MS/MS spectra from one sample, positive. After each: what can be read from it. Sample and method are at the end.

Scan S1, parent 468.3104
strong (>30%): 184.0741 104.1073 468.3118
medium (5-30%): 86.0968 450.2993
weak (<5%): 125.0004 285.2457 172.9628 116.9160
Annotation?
[M+H]+ of LPC 14:0, C22H46NO7P (rule-based lipid annotation). Branching and the place of the chain on the backbone are not determined. Retention 54 s. CE 30.
Assigned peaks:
  468.3118 C22H47NO7P+ precursor
  450.2993 C22H45NO6P+ (H2O lost)
  184.0741 C5H15NO4P+
  104.1073 C5H14NO+
  86.0968 C5H12N+

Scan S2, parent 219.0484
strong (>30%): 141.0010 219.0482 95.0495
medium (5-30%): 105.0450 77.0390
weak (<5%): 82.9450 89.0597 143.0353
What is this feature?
Ion formula C12H11O2S+; adduct and structure open. Class: Benzene and substituted derivatives. Retention 54 s. CE 30.
Assigned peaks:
  219.0482 C12H11O2S+ precursor
  141.0010 C6H5O2S+ (C6H6 lost)
  95.0495 C6H7O+
  77.0390 C6H5+

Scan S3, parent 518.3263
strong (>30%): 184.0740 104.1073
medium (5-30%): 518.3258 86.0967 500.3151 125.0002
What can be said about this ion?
lysophosphatidylcholine; LPC 18:3; C26H48NO7P; [M+H]+. Double-bond position and branching are not determined. Retention 54 s. CE 30.
Assigned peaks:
  518.3258 C26H49NO7P+ precursor
  500.3151 C26H47NO6P+ (H2O lost)
  184.0740 C5H15NO4P+
  125.0002 C2H6O4P+
  104.1073 C5H14NO+
  86.0967 C5H12N+

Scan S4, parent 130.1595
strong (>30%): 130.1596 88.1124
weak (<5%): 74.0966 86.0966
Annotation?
Ion formula C8H20N+; adduct and structure open. Class: Organonitrogen compounds. Retention 54 s. CE 30.
Assigned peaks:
  130.1596 C8H20N+ precursor
  88.1124 C5H14N+ (C3H6 lost)

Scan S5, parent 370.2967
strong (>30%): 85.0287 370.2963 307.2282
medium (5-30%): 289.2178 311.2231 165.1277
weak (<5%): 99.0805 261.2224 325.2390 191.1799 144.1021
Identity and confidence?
Fragments are those of a acylcarnitine. Mass fits CAR 14:1, C21H39NO4, as [M+H]+. Retention 54 s. CE 30.
Assigned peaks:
  370.2963 C21H40NO4+ precursor
  311.2231 C18H31O4+ (C3H9N lost)
  307.2282 C19H31O3+ (C2H9NO lost)
  289.2178 C19H29O2+ (C2H11NO2 lost)
  165.1277 C11H17O+
  85.0287 C4H5O2+

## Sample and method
Species: Homo sapiens
MS platform: Thermo Q Exactive Plus Orbitrap
Sample: method: CSH, positive mode; time: time point 11; material: jejunum lumen supernatant; factor: Time point 11
Data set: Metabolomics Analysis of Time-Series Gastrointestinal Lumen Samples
